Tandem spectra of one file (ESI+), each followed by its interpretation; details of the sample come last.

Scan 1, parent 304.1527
182.116 = 100% <C10H16NO2+ (piece *C1CC2CCC(C1C(=O)OC)N2C)>; 304.152 = 61% <precursor>; 82.065 = 12% <C5H8N+>; 105.033 = 7% <C7H5O+ benzoyl>; 150.090 = 6% <C9H12NO+>
Assignment: Cocaine, C17H21NO4, [M+H]+, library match (level 2). SMILES COC(=O)C1C(OC(=O)c2ccccc2)CC2CCC1N2C. RT 5.3 min.

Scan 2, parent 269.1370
165.090 = 100% <C10H13O2+>; 123.080 = 31% <C8H11O+>; 205.121 = 17% <C13H17O2+>; 251.126 = 16%; 125.059 = 14% <C7H9O2+>; 187.111 = 13% <C13H15O+>; 209.079 = 13%; 163.111 = 12% <C11H15O+>; 101.059 = 12% <C5H9O2+>; 121.100 = 11% <C9H13+>; 177.090 = 11% <C11H13O2+>; 163.074 = 10% <C10H11O2+>; 191.069 = 10% <C11H11O3+>; 109.064 = 10% <C7H9O+>; 111.043 = 9% <C6H7O2+>; 191.105 = 9% <C12H15O2+>; 135.080 = 9% <C9H11O+>; 147.079 = 9% <C10H11O+>; 107.085 = 8% <C8H11+>; 233.116 = 8% <C14H17O3+>; 223.131 = 8% <C13H19O3+>; 223.093 = 8%
Assignment: C14H21O5+; most likely C14H20O5 as [M+H]+. No structure assigned. Estimated probability 0.96. RT 5.3 min.

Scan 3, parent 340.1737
340.173 = 100% <precursor>; 294.168 = 77% <C16H24NO4+>; 95.085 = 40% <C7H11+>; 175.111 = 31% <C12H15O+>; 203.105 = 31% <C13H15O2+>; 114.091 = 30% <C6H12NO+>; 202.121 = 21% <C13H16NO+>; 80.049 = 20% <C5H6N+>; 74.023 = 19% <C2H4NO2+>; 262.142 = 18% <C15H20NO3+>; 207.137 = 18% <C13H19O2+>; 161.095 = 15% <C11H13O+>; 234.147 = 15% <C14H20NO2+>; 133.100 = 14% <C10H13+>; 280.153 = 13% <C15H22NO4+>; 166.085 = 13% <C9H12NO2+>; 230.116 = 11%; 140.070 = 11% <C7H10NO2+>; 119.085 = 10% <C9H11+>; 308.147 = 10% <C16H22NO5+>; 88.039 = 10% <C3H6NO2+>; 155.106 = 9% <C9H15O2+>
Assignment: C17H26NO6+; most likely C17H25NO6 as [M+H]+. No structure assigned. Estimated probability 0.96. RT 5.3 min.

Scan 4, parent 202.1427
167.106 = 100% <C10H15O2+>; 149.095 = 88% <C10H13O+>; 107.085 = 29% <C8H11+>; 185.116 = 18%; 121.100 = 14% <C9H13+>; 131.085 = 14% <C10H11+>; 125.095 = 13% <C8H13O+>; 93.069 = 6% <C7H9+>; 105.069 = 5% <C8H9+>; 79.054 = 5% <C6H7+>; 109.064 = 5% <C7H9O+>
Assignment: Level 3: related to the [M+NH4]+ ion of a known compound, CC(C)(O)C1CC=C(CCO)C(O)C1, with -CH4 (-16.0313 Da). Likely C10H16O3, observed as [M+NH4]+. The link is tentative. RT 5.3 min.

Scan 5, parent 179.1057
179.105 = 100% <precursor>; 133.100 = 53% <C10H13+>; 161.095 = 28% <C11H13O+>; 107.085 = 27% <C8H11+>; 119.085 = 20% <C9H11+>; 105.069 = 18% <C8H9+>; 95.049 = 16% <C6H7O+>; 151.111 = 15% <C10H15O+>; 93.069 = 12% <C7H9+>; 91.054 = 10% <C7H7+>; 137.095 = 9% <C9H13O+>; 151.075 = 9% <C9H11O2+>; 137.059 = 9% <C8H9O2+>; 133.064 = 8% <C9H9O+>; 109.064 = 8% <C7H9O+>; 123.080 = 8% <C8H11O+>; 121.064 = 7% <C8H9O+>; 79.054 = 7% <C6H7+>; 135.080 = 6% <C9H11O+>; 95.085 = 6% <C7H11+>; 81.069 = 6% <C6H9+>; 109.100 = 6% <C8H13+>
Assignment: The ion is C11H15O2+. Estimated probability 1.00. RT 5.4 min.

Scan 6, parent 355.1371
231.100 = 100% <C14H15O3+>; 141.090 = 96% <C8H13O2+>; 109.064 = 95% <C7H9O+>; 277.103 = 92%; 291.121 = 81% <C16H19O5+>; 337.127 = 75% <C17H21O7+>; 259.095 = 73%; 175.074 = 73% <C11H11O2+>; 189.090 = 73% <C12H13O2+>; 203.105 = 71% <C13H15O2+>; 217.084 = 67%; 273.110 = 60% <C16H17O4+>; 81.069 = 59% <C6H9+>; 245.115 = 58%; 173.095 = 57% <C12H13O+>; 83.049 = 56% <C5H7O+>; 249.109 = 56%; 187.110 = 55% <C13H15O+>; 203.069 = 54% <C12H11O3+>; 161.095 = 54% <C11H13O+>; 305.101 = 52% <C16H17O6+>; 245.078 = 50%
Assignment: C17H23O8+; most likely C17H22O8 as [M+H]+. No structure assigned. Estimated probability 0.93. RT 5.4 min.
Ranked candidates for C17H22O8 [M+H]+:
  0.06 COC(=O)C1C2(C)C(=O)OC(O)C2(C)C2(O)CCC3(C)OC(=O)CC132
  0.04 COC1C(=O)OC2OC(=O)C34CC(=O)OC3CC(OC)(C(C)(C)C)C214
  0.90 none of these

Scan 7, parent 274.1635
239.126 = 100% <C13H19O4+>; 193.121 = 68% <C12H17O2+>; 113.059 = 60% <C6H9O2+>; 221.116 = 54% <C13H17O3+>; 111.080 = 48% <C7H11O+>; 101.059 = 41% <C5H9O2+>; 111.043 = 40% <C6H7O2+>; 211.131 = 34% <C12H19O3+>; 257.136 = 24%; 175.111 = 21% <C12H15O+>; 99.043 = 20% <C5H7O2+>; 109.064 = 17% <C7H9O+>; 203.105 = 15% <C13H15O2+>; 151.111 = 14% <C10H15O+>; 147.116 = 12% <C11H15+>; 183.137 = 8% <C11H19O2+>; 169.121 = 7% <C10H17O2+>; 186.048 = 5%; 123.116 = 5% <C9H15+>; 165.126 = 5% <C11H17O+>; 183.101 = 4% <C10H15O3+>
Assignment: C13H24NO5+; most likely C13H20O5 as [M+NH4]+. No structure assigned. Estimated probability 0.99. RT 5.4 min.
Ranked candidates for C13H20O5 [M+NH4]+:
  0.37 CC1CC(C)(C2OC(=O)C(C)C(O)C2C)OC1=O
  0.08 CC(=O)C1(C)CC2(O)CC(C)(C(C)=O)OC2(C)O1
  0.55 none of these

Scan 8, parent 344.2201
344.219 = 100% <precursor>; 300.230 = 38% <C20H30NO+>; 177.150 = 13% <C12H19N+•>; 202.158 = 11% <C14H20N+>; 162.126 = 3% <C11H16N+>; 229.181 = 3%; 309.131 = 3%; 282.220 = 3% <C20H28N+>; 72.080 = 2% <C4H10N+>; 176.142 = 2% <C12H18N+>; 327.142 = 2%; 86.096 = 2% <C5H12N+>; 137.095 = 2% <C9H13O+>; 263.126 = 2%; 99.043 = 2% <C5H7O2+>; 93.069 = 2% <C7H9+>; 164.142 = 2% <C11H18N+>; 291.123 = 2%; 256.205 = 2% <C18H26N+>
Assignment: The ion is C21H30NO3+. Estimated probability 1.00. RT 5.4 min.
Ranked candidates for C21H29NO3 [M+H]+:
  0.30 CCc1cc(CCC2(C3CCCC3)CC(=O)CC(=O)O2)cc(CC)n1
  0.70 none of these

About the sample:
Source given for the study: environmental samples
Preparation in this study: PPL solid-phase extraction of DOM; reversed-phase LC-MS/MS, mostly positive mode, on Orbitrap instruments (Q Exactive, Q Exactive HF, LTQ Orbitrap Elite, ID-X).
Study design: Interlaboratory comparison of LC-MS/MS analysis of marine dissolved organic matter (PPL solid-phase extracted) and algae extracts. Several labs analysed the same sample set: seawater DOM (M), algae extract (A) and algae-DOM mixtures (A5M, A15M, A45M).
Extract: PPL solid-phase extraction
Material: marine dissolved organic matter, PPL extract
Method: laboratory 16
Title: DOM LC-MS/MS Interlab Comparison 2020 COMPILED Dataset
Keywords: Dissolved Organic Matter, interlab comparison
